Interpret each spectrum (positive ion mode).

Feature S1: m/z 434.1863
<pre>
183.0864,100 C6H15O6+
127.0390,78 C6H7O3+
129.0546,55 C6H9O3+
69.0339,53 C4H5O+
165.0759,40 C6H13O5+
147.0652,37 C6H11O4+
85.0285,33 C4H5O2+
111.0441,25 C6H7O2+
255.1074,21 C9H19O8+
109.0285,21 C6H5O2+
81.0337,21 C5H5O+
99.0441,17 C5H7O2+
83.0493,16 C5H7O+
273.0730,13
199.0600,12 C9H11O5+
97.0284,12 C5H5O2+
354.0998,9
207.0865,9 C8H15O6+
87.0442,8 C4H7O2+
57.0340,7 C3H5O+
192.0467,7
184.0899,6
</pre>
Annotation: C15H32NO13+; most likely C15H28O13 as [M+NH4]+. No structure assigned. tR 0.3 min.

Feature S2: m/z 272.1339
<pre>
129.0546,100 C6H9O3+
69.0338,72 C4H5O+
111.0441,51 C6H7O2+
207.0865,50 C8H15O6+
255.1061,50 C9H19O8+
83.0493,41 C5H7O+
165.0759,35 C6H13O5+
147.0652,33 C6H11O4+
189.0757,33 C8H13O5+
85.0285,32 C4H5O2+
70.0654,28
219.0866,22 C9H15O6+
81.0337,19 C5H5O+
99.0441,19 C5H7O2+
57.0340,18 C3H5O+
97.0285,17 C5H5O2+
171.0652,17 C8H11O4+
84.0809,17
201.0756,14 C9H13O5+
127.0390,14 C6H7O3+
91.0390,11 C3H7O3+
141.0658,11
</pre>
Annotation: The ion is C9H22NO8+. tR 0.3 min.

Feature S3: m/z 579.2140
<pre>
127.0390,100 C6H7O3+
183.0862,71 C6H15O6+
85.0285,67 C4H5O2+
182.0812,47
69.0338,44 C4H5O+
129.0546,43 C6H9O3+
165.0546,31 C9H9O3+
145.0495,30 C6H9O4+
165.0759,28 C6H13O5+
147.0652,27 C6H11O4+
109.0284,25 C6H5O2+
136.0757,25
81.0337,23 C5H5O+
93.0547,21 C3H9O3+
111.0441,20 C6H7O2+
97.0285,20 C5H5O2+
255.1074,20 C9H19O8+
99.0441,19 C5H7O2+
199.0600,16 C9H11O5+
83.0493,14 C5H7O+
57.0340,10 C3H5O+
217.0707,9 C9H13O6+
</pre>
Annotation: C21H39O18+; most likely C21H38O18 as [M+H]+. No structure assigned. tR 0.4 min.

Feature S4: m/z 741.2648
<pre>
85.0286,100 C4H5O2+
145.0496,70 C6H9O4+
127.0390,54 C6H7O3+
93.0547,35 C3H9O3+
97.0285,24 C5H5O2+
163.0602,19 C6H11O5+
182.0813,18 C9H12NO3+
183.0862,17 C6H15O6+
109.0285,13 C6H5O2+
69.0339,12 C4H5O+
325.1126,12
136.0757,11 C8H10NO+
255.1073,11 C9H19O8+
165.0547,10 C9H9O3+
57.0340,9 C3H5O+
75.0443,9 C3H7O2+
99.0441,6 C5H7O2+
129.0548,5 C6H9O3+
81.0336,5 C5H5O+
447.3468,5
146.0530,4
91.0390,4 C3H7O3+
</pre>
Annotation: C28H45N4O19+ fits the precursor and fragments; [M+H]+ of C28H44N4O19. Structure not assigned. tR 0.4 min.

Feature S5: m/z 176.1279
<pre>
176.1279,100 precursor
72.0811,56 C4H10N+
140.1070,52 C8H14NO+
104.0706,36 C4H10NO2+
101.0598,35 C5H9O2+
129.1022,31
118.0863,27 C5H12NO2+
158.1177,19 C8H16NO2+
70.0655,17 C4H8N+
112.1121,15 C7H14N+
76.0760,15 C3H10NO+
58.0656,14 C3H8N+
116.0707,14 C5H10NO2+
55.0548,13 C4H7+
60.0561,10
134.0448,9
88.0394,9 C3H6NO2+
84.0809,7 C5H10N+
83.0493,6 C5H7O+
130.0321,5
159.0765,5
141.1106,5
</pre>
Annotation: C8H18NO3+; most likely C8H17NO3 as [M+H]+. No structure assigned. tR 0.4 min.
Structure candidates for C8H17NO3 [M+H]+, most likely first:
5-(2-hydroxypropylamino)pentanoic acid, CC(O)CNCCCCC(=O)O (33%)
5-(1-hydroxypropan-2-ylamino)pentanoic acid, CC(CO)NCCCCC(=O)O (6%)
something else (61%)

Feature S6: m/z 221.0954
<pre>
150.0584,100 C5H12NO2S+
104.0529,26 C4H10NS+
133.0318,24 C5H9O2S+
145.0496,21
127.0866,17 C6H11N2O+
173.0921,8 C7H13N2O3+
56.0500,7 C3H6N+
221.0949,7 precursor
205.0529,6
175.0898,6 C7H15N2OS+
151.0621,6
130.0499,5 C5H8NO3+
85.0285,5
72.0811,4 C4H10N+
74.0603,4 C3H8NO+
70.0655,4 C4H8N+
84.0809,3 C5H10N+
102.0551,3 C4H8NO2+
61.0110,3 C2H5S+
174.1123,2
86.0965,2 C5H12N+
</pre>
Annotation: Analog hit: Glycyl-dl-methionine | CSCCC(NC(=O)CN)C(=O)O | [M+H]+ | delta +14.0157 | +CH2. Ion C8H17N2O3S+, neutral C8H16N2O3S. Probably one more CH2 (methylated form or homolog); the site is not known. The link is tentative. tR 0.4 min.

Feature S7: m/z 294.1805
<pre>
84.0809,100 C5H10N+
129.1023,34 C6H13N2O+
120.0808,26 C8H10N+
294.1813,17 precursor
147.0764,15 C5H11N2O3+
86.0966,14 C5H12N+
147.1129,11 C6H15N2O2+
70.0655,11 C4H8N+
130.0500,10 C5H8NO3+
72.0811,10 C4H10N+
84.0446,8 C4H6NO+
277.1546,7 C15H21N2O3+
192.0591,7
114.0663,6 C4H8N3O+
130.0864,6 C6H12NO2+
101.1074,6 C5H13N2+
123.0791,6
85.0843,5
143.1180,4 C7H15N2O+
102.0551,4
110.0714,3
56.0500,3
</pre>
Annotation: The ion is C15H24N3O3+. tR 0.5 min.

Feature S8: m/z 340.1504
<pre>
182.0811,100 C9H12NO3+
131.0815,87 C5H11N2O2+
136.0757,76 C8H10NO+
159.0765,53 C6H11N2O3+
165.0548,45 C9H9O3+
84.0809,25 C5H10N+
74.0603,23 C3H8NO+
110.0714,17 C5H8N3+
113.0709,16 C5H9N2O+
60.0448,15 C2H6NO+
70.0654,15 C4H8N+
120.0809,14 C8H10N+
129.1022,13 C6H13N2O+
86.0602,12 C4H8NO+
86.0965,11 C5H12N+
72.0810,10 C4H10N+
239.1033,9 C11H15N2O4+
183.0847,9
269.1130,9 C12H17N2O5+
87.0553,8 C3H7N2O+
296.1711,7
237.1235,7 C12H17N2O3+
</pre>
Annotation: C15H22N3O6+; most likely C15H21N3O6 as [M+H]+. No structure assigned. tR 0.6 min.
Structure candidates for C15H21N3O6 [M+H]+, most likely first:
Ser-Ala-Tyr, CC(NC(=O)C(N)CO)C(=O)NC(Cc1ccc(O)cc1)C(=O)O (15%)
something else (85%)

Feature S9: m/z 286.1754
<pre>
70.0655,100 C4H8N+
215.1393,65 C10H19N2O3+
116.0707,57 C5H10NO2+
72.0811,41 C4H10N+
86.0966,35 C5H12N+
141.1022,32 C7H13N2O+
169.0974,28 C8H13N2O2+
84.0810,21 C5H10N+
143.1180,17 C7H15N2O+
129.1022,16 C6H13N2O+
286.1758,12 precursor
187.1081,9 C8H15N2O3+
216.1426,9
84.0446,7 C4H6NO+
171.1127,6 C8H15N2O2+
110.0712,6 C5H8N3+
241.0818,4
183.1497,4 C10H19N2O+
112.0870,4
118.0863,4
71.0689,4
55.0548,3
</pre>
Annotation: C13H24N3O4+; most likely C13H23N3O4 as [M+H]+. No structure assigned. tR 0.6 min.
Structure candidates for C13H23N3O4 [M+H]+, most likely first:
Ala-Val-Pro, CC(N)C(=O)NC(C(=O)N1CCCC1C(=O)O)C(C)C (30%)
something else (70%)

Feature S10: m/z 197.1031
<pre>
197.1034,100 precursor
94.0652,27 C6H8N+
138.0549,25 C7H8NO2+
136.0758,25
60.0561,19
137.0710,14 C7H9N2O+
120.0444,13 C7H6NO+
153.1135,13 C7H13N4+
137.0597,12
136.0869,11 C7H10N3+
120.0809,10
84.0809,8 C5H10N+
179.0699,7 C8H9N3O2+•
155.0816,5 C7H11N2O2+
111.0916,5 C6H11N2+
162.0663,5 C8H8N3O+
129.1023,4 C6H13N2O+
119.0494,4
174.9852,3
179.0939,2 C8H11N4O+
147.0441,2
139.0585,2
</pre>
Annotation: C8H13N4O2+; most likely C8H12N4O2 as [M+H]+. No structure assigned. tR 0.6 min.

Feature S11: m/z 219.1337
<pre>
132.1020,100 C6H14NO2+
60.0449,58 C2H6NO+
72.0811,40 C4H10N+
159.1130,38 C7H15N2O2+
86.0966,23 C5H12N+
130.0500,23 C5H8NO3+
173.1286,21 C8H17N2O2+
219.1340,18 precursor
90.0551,15 C3H8NO2+
148.0605,15 C5H10NO4+
84.0446,9 C4H6NO+
133.1055,8
194.9437,8
202.1079,7 C9H16NO4+
84.0810,7 C5H10N+
102.0550,7 C4H8NO2+
70.0654,5 C4H8N+
87.0554,5 C3H7N2O+
173.0824,5
129.1022,5 C6H13N2O+
111.0444,4 C6H7O2+
201.1244,4 C9H17N2O3+
</pre>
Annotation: The ion is C9H19N2O4+. tR 0.7 min.

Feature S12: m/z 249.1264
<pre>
104.0530,100 C4H10NS+ (piece *C(N)CCSC)
56.0500,37 C3H6N+
86.0967,14 C5H12N+
72.0812,11 C4H10N+ valine immonium
249.1269,11 precursor
201.1237,10 C9H17N2O3+
161.0962,10
61.0112,10 C2H5S+
84.0809,9 C5H10N+
116.0707,8 C5H10NO2+ (piece *NC(C(=O)O)C(C)C)
70.0656,8 C4H8N+
129.1024,8 C6H13N2O+
74.0603,7 C3H8NO+
110.0714,6
105.0565,5
118.0863,4 C5H12NO2+ (piece *NC(C(=O)O)C(C)C)
120.0811,4 C8H10N+
117.0742,4
231.0770,3
203.1217,3 C9H19N2OS+
132.1019,3
158.0997,3 C8H16NS+
</pre>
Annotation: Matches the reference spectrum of met-val. Formula C10H20N2O3S, ion [M+H]+, structure CSCCC(N)C(=O)NC(C(=O)O)C(C)C. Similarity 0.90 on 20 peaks. tR 0.7 min.

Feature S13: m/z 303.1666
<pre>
86.0966,100 C5H12N+
185.1650,52 C10H21N2O+
72.0811,41 C4H10N+
213.1601,17 C11H21N2O2+
132.1020,16 C6H14NO2+
189.1235,16 C8H17N2O3+
127.0503,14 C5H7N2O2+
223.1077,12 C11H15N2O3+
172.0718,11 C6H10N3O3+
143.1179,11 C7H15N2O+
87.0555,11 C3H7N2O+
84.0810,8 C5H10N+
70.0655,7 C4H8N+
186.1682,7
87.0999,7
269.1122,7
240.1347,6 C11H18N3O3+
129.1022,6 C6H13N2O+
203.1391,6 C9H19N2O3+
116.0706,6 C5H10NO2+
144.0770,5 C5H10N3O2+
102.0913,5 C5H12NO+
</pre>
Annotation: C12H23N4O5+; most likely C12H22N4O5 as [M+H]+. No structure assigned. tR 0.8 min.
Structure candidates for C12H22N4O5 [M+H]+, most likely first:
Asn-Gly-Ile, CCC(C)C(NC(=O)CNC(=O)C(N)CC(N)=O)C(=O)O (11%)
Asn-Gly-Leu, CC(C)CC(NC(=O)CNC(=O)C(N)CC(N)=O)C(=O)O (6%)
something else (83%)

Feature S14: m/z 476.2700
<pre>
173.0923,100 C7H13N2O3+
86.0966,75 C5H12N+
244.1294,69 C10H18N3O4+
145.0977,44 C6H13N2O2+
157.1338,27 C8H17N2O+
74.0603,21 C3H8NO+
185.1291,11 C9H17N2O2+
233.1503,10 C10H21N2O4+
216.0973,10 C8H14N3O4+
70.0654,9 C4H8N+
84.0811,9 C5H10N+
72.0811,9 C4H10N+
357.2132,8 C16H29N4O5+
187.1429,8
84.0445,8 C4H6NO+
101.0714,7 C4H9N2O+
329.2188,7 C15H29N4O4+
157.0971,7 C7H13N2O2+
408.7379,6
245.1342,6
120.0659,6 C4H10NO3+
72.9759,5
</pre>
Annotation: C20H38N5O8+; most likely C20H37N5O8 as [M+H]+. No structure assigned. tR 0.9 min.

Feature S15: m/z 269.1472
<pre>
269.1472,100 precursor
211.1444,19 C11H19N2O2+
70.0655,13 C4H8N+
136.0756,12 C8H10NO+
86.0966,12 C5H12N+
84.0810,12 C5H10N+
120.0811,11 C8H10N+
129.1026,9 C6H13N2O+
242.1983,8
183.1496,7 C10H19N2O+
72.0811,6 C4H10N+
114.1026,5
122.0964,5 C8H12N+
157.1086,5
112.0869,4
164.1185,4
245.0336,4
227.0228,4
137.0788,4
110.0714,3
84.0446,2 C4H6NO+
251.1360,2 C11H20N2NaO3+
</pre>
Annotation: C11H22N2NaO4+; most likely C11H22N2O4 as [M+Na]+. No structure assigned. Another ion of the same compound would help confirm this. tR 1.0 min.

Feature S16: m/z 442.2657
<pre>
230.1137,100 C9H16N3O4+
70.0655,61 C4H8N+
86.0965,15 C5H12N+
231.1161,11
213.0870,10 C9H13N2O4+
133.0609,9 C4H9N2O3+
185.1645,7 C10H21N2O+
72.0811,5 C4H10N+
245.1131,4 C10H17N2O5+
84.0809,4
</pre>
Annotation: C20H36N5O6+; most likely C20H35N5O6 as [M+H]+. No structure assigned. tR 1.0 min.
Structure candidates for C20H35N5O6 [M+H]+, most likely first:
CC(C)CC(N)C(=O)NC(C(=O)N1CCCC1C(=O)NC(CC(N)=O)C(=O)O)C(C)C (in silico) (7%)
CCC(C)C(N)C(=O)NC(C(=O)N1CCCC1C(=O)NC(CC(N)=O)C(=O)O)C(C)C (in silico) (4%)
something else (89%)

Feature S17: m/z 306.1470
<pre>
129.1023,100 C6H13N2O+
150.0585,59 C5H12NO2S+
72.0811,57 C4H10N+
157.0974,25 C7H13N2O2+
104.0529,19 C4H10NS+
133.0317,14 C5H9O2S+
86.0966,13 C5H12N+
207.0803,10 C7H15N2O3S+
84.0812,8 C5H10N+
130.1061,8
70.0656,6 C4H8N+
56.0501,6 C3H6N+
120.0808,6 C8H10N+
145.0968,5 C6H13N2O2+
102.0551,4
74.0602,4
116.0708,3
136.0757,3
113.0709,3
110.0713,3
306.1455,3 precursor
</pre>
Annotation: C12H24N3O4S+; most likely C12H23N3O4S as [M+H]+. No structure assigned. tR 1.0 min.
Structure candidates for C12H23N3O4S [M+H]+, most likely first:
Val-Gly-Met, CSCCC(NC(=O)CNC(=O)C(N)C(C)C)C(=O)O (23%)
Gly-Val-Met, CSCCC(NC(=O)C(NC(=O)CN)C(C)C)C(=O)O (10%)
something else (67%)

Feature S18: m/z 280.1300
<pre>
120.0808,100 C8H10N+
166.0863,72 C9H12NO2+
149.0234,34 C8H5O3+
86.0966,24 C5H12N+
237.1597,16
70.0655,14 C4H8N+
87.0555,14 C3H7N2O+
72.0812,13 C4H10N+
235.1076,13 C12H15N2O3+
129.1022,12 C6H13N2O+
84.0809,12 C5H10N+
180.1022,12 C10H14NO2+
115.0503,10 C4H7N2O2+
88.0395,10 C3H6NO2+
175.0864,9 C10H11N2O+
101.0597,9 C5H9O2+
223.1080,9 C11H15N2O3+
57.0704,7 C4H9+
200.0707,7 C12H10NO2+
55.0547,7 C4H7+
121.0843,6
221.0925,6 C11H13N2O3+
</pre>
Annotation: C13H18N3O4+; most likely C13H17N3O4 as [M+H]+. No structure assigned. Class: Carboxylic acids and derivatives. tR 1.1 min.
Structure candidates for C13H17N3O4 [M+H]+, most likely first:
Gly-Gly-Phe, NCC(=O)NCC(=O)NC(Cc1ccccc1)C(=O)O (24%)
something else (76%)

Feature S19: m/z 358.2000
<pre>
86.0965,100 C5H12N+
70.0655,83 C4H8N+
72.0811,43 C4H10N+
185.1652,31 C10H21N2O+
129.1024,29 C6H13N2O+
116.0708,28 C5H10NO2+
174.0874,24 C6H12N3O3+
112.0871,18 C5H10N3+
84.0809,16 C5H10N+
245.1127,15 C10H17N2O5+
132.1022,14 C6H14NO2+
212.1036,13 C9H14N3O3+
186.1237,13 C8H16N3O2+
213.1604,11 C11H21N2O2+
181.0972,10 C9H13N2O2+
84.0446,10 C4H6NO+
114.0548,10 C5H8NO2+
209.0919,9 C10H13N2O3+
339.2031,9
215.1390,9 C10H19N2O3+
180.1127,5 C9H14N3O+
126.0916,5 C7H12NO+
</pre>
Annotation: C16H28N3O6+; most likely C16H27N3O6 as [M+H]+. No structure assigned. tR 1.1 min.

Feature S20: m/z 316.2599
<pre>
72.0811,100 C4H10N+
228.1595,90 C12H22NO3+
316.2594,67 precursor
86.0966,55 C5H12N+
70.0655,41 C4H8N+
299.2325,37 C16H31N2O3+
149.0598,31 C9H9O2+
84.0810,30 C5H10N+
116.0707,29 C5H10NO2+
189.1239,27 C8H17N2O3+
272.1962,26 C13H26N3O3+
101.0710,26 C4H9N2O+
132.1021,24 C6H14NO2+
245.1859,22 C12H25N2O3+
129.1022,21 C6H13N2O+
157.0975,19 C7H13N2O2+
100.0757,19 C5H10NO+
143.1178,19 C7H15N2O+
212.1757,19 C11H22N3O+
173.1289,17 C8H17N2O2+
229.1564,17
171.1486,15 C9H19N2O+
</pre>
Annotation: Tentative composition C16H34N3O3+. tR 1.2 min.
Structure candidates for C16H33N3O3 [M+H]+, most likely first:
NCCCCNCCCNC(=O)CCCCCCCC(=O)O (in silico) (11%)
something else (89%)

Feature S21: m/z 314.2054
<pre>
72.0812,100 C4H10N+
116.0708,67 C5H10NO2+
70.0655,66 C4H8N+
215.1397,64 C10H19N2O3+
149.0599,59 C9H9O2+
84.0810,48 C5H10N+
86.0966,48 C5H12N+
171.1492,34 C9H19N2O+
129.1023,29 C6H13N2O+
110.0716,22 C5H8N3+
199.1444,21 C10H19N2O2+
104.0527,15
305.1375,14
314.2060,14 precursor
186.1242,12 C8H16N3O2+
156.0774,12 C6H10N3O2+
130.0865,12 C6H12NO2+
56.0500,7 C3H6N+
287.1271,7
84.0444,6 C4H6NO+
74.0603,6 C3H8NO+
169.1343,6 C9H17N2O+
</pre>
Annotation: C15H28N3O4+; most likely C15H27N3O4 as [M+H]+. No structure assigned. tR 1.2 min.
Structure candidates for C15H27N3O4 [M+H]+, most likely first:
Val-Val-Pro, CC(C)C(N)C(=O)NC(C(=O)N1CCCC1C(=O)O)C(C)C (26%)
Pro-Val-Val, CC(C)C(NC(=O)C(NC(=O)C1CCCN1)C(C)C)C(=O)O (9%)
something else (65%)

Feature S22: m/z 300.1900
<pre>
70.0655,100 C4H8N+
86.0966,71 C5H12N+
229.1549,66 C11H21N2O3+
116.0707,44 C5H10NO2+
141.1022,42 C7H13N2O+
169.0974,35 C8H13N2O2+
61.0112,20
300.1906,20 precursor
163.0426,19
72.0812,19 C4H10N+
145.0319,19
157.1337,17 C8H17N2O+
84.0809,17 C5H10N+
129.1024,13 C6H13N2O+
75.0265,11
230.1584,10
84.0444,10 C4H6NO+
97.0288,10 C5H5O2+
156.0768,8 C6H10N3O2+
110.0714,7 C5H8N3+
186.1239,7 C8H16N3O2+
185.1283,6 C9H17N2O2+
</pre>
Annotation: C14H26N3O4+; most likely C14H25N3O4 as [M+H]+. No structure assigned. tR 1.4 min.
Structure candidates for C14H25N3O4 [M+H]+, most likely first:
Ala-Ile-Pro, CCC(C)C(NC(=O)C(C)N)C(=O)N1CCCC1C(=O)O (17%)
Ile-Ala-Pro, CCC(C)C(N)C(=O)NC(C)C(=O)N1CCCC1C(=O)O (7%)
Leu-Ala-Pro, CC(C)CC(N)C(=O)NC(C)C(=O)N1CCCC1C(=O)O (6%)
something else (70%)

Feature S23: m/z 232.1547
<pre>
72.0811,100 C4H10N+
74.0603,94 C3H8NO+
86.0965,85 C5H12N+
186.1489,49 C10H20NO2+
100.0758,49
232.1554,40 precursor
129.1022,38
132.1020,36 C6H14NO2+
84.0810,26 C5H10N+
88.0758,20
187.1434,19
81.0699,15 C6H9+
56.0500,15 C3H6N+
84.9598,14
158.9280,12
176.9385,11
123.1171,10
70.0655,9 C4H8N+
120.0808,9 C8H10N+
204.9327,5
87.1001,5
173.1287,4
</pre>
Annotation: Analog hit: Threonylleucine | CC(C)CC(NC(=O)C(N)C(C)O)C(=O)O | [M+H]+ | delta -0.9952 | +CH -N. Ion C11H22NO4+, neutral C11H21NO4. The scaffold is a hypothesis. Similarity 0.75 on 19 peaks. tR 1.4 min.

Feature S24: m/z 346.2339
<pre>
86.0966,100 C5H12N+
72.0811,50 C4H10N+
199.1807,34 C11H23N2O+
70.0655,29 C4H8N+
116.0707,20 C5H10NO2+
229.1183,16 C10H17N2O4+
129.1023,16 C6H13N2O+
247.1106,14
84.0809,14 C5H10N+
201.1235,14 C9H17N2O3+
227.1754,12 C12H23N2O2+
155.1179,12 C8H15N2O+
203.1210,9
143.1178,8 C7H15N2O+
102.0550,7 C4H8NO2+
175.1071,6 C7H15N2O3+
84.0445,6 C4H6NO+
183.1125,6 C9H15N2O2+
87.0999,5
189.1235,5 C8H17N2O3+
104.0528,5
56.0500,5 C3H6N+
</pre>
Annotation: C16H32N3O5+; most likely C16H31N3O5 as [M+H]+. No structure assigned. Class: Polypeptides. tR 1.5 min.

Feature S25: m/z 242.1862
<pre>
129.1023,100 C6H13N2O+
86.0965,26 C5H12N+
84.0809,26 C5H10N+
242.1863,11 precursor
102.0915,9 C5H12NO+
134.0964,9 C9H12N+
121.0648,8 C8H9O+
70.0655,7 C4H8N+
130.1059,7
197.1284,6 C10H17N2O2+
72.0811,5 C4H10N+
195.1005,4
69.0701,3
177.0903,3
101.0710,3
123.1170,2
110.0715,2
197.1650,2
127.0865,2
129.0659,2
</pre>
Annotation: The ion is C12H24N3O2+. Class: Carboxylic acids and derivatives. tR 1.5 min.
Structure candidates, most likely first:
isoleucyl-lysine, CCC(C)C(N)C(=O)NC(CCCCN)C(=O)O as [M+H-H2O]+ (9%)
3-(4-aminobutyl)-6-(2-methylpropyl)piperazine-2,5-dione, CC(C)CC1NC(=O)C(CCCCN)NC1=O as [M+H]+ (8%)
something else (83%)

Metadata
Organism: Rattus norvegicus
Acquired on: Q Exactive
Material: feces
Data set: ONR RatStudy
